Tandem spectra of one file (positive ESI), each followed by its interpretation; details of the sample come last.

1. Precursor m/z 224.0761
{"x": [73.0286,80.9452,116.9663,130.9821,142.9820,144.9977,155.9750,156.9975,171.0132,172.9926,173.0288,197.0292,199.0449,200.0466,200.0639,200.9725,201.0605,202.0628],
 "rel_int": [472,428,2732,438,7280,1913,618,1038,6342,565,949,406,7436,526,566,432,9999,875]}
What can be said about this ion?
No confident match or formula. RT = 0.9 min

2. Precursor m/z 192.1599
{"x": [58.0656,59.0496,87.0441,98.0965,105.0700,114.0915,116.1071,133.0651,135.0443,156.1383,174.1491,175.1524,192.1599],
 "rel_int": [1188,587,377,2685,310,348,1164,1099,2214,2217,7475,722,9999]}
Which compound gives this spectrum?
Level 3: C9H21NO3 | [M+H]+ | Triisopropanolamine or isomer | CC(O)CN(CC(C)O)CC(C)O. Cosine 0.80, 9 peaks. RT = 0.7 min.
Peak assignments: 192.1599 C9H22NO3+ (precursor); 174.1491 C9H20NO2+; 156.1383 C9H18NO+; 116.1071 C6H14NO+; 114.0915 C6H12NO+; 98.0965 C6H12N+; 59.0496 C3H7O+

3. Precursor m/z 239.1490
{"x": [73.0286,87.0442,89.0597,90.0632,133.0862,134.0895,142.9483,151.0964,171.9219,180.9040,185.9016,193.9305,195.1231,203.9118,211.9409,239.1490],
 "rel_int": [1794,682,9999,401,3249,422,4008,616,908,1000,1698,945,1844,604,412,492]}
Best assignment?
Ion formula C10H23O6+; adduct and structure open. Possibly formed in the source. (p = 1.00). RT = 0.8 min.
Peak assignments: 239.1490 C10H23O6+ (precursor); 195.1231 C8H19O5+; 151.0964 C6H15O4+; 133.0862 C6H13O3+; 89.0597 C4H9O2+; 87.0442 C4H7O2+; 73.0286 C3H5O2+

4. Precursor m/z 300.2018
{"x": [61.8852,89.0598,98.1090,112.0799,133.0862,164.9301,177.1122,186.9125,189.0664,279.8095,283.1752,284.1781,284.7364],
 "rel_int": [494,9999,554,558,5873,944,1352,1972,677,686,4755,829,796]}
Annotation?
Hexaethylene glycol, OCCOCCOCCOCCOCCOCCO; C12H26O7, [M+NH4]+. No standard was run. Class: Organooxygen compounds. (p = 0.95). RT = 2.5 min.
Peak assignments: 283.1752 C12H27O7+; 133.0862 C6H13O3+ (*CCOCCOCCO); 89.0598 C4H9O2+ (*CCOCCO)
Ranked candidates for C12H26O7 [M+NH4]+: Hexaethylene glycol, OCCOCCOCCOCCOCCOCCO 95%; not listed 5%

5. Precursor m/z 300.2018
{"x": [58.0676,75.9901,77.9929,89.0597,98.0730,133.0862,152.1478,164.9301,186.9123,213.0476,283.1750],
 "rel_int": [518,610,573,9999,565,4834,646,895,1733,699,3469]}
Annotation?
Hexaethylene glycol, OCCOCCOCCOCCOCCOCCO; C12H26O7, [M+NH4]+. No standard was run. (p = 0.95). RT = 1.3 min.
Peak assignments: 283.1750 C12H27O7+; 133.0862 C6H13O3+ (*CCOCCOCCO); 89.0597 C4H9O2+ (*CCOCCO)
Ranked candidates for C12H26O7 [M+NH4]+: Hexaethylene glycol, OCCOCCOCCOCCOCCOCCO 95%; not listed 5%

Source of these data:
MS platform: Q Exactive
Study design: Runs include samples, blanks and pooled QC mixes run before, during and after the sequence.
Data set: Laboratory UC Berkeley Metabolomics
Tags: metabolomics, LC/MS
Repository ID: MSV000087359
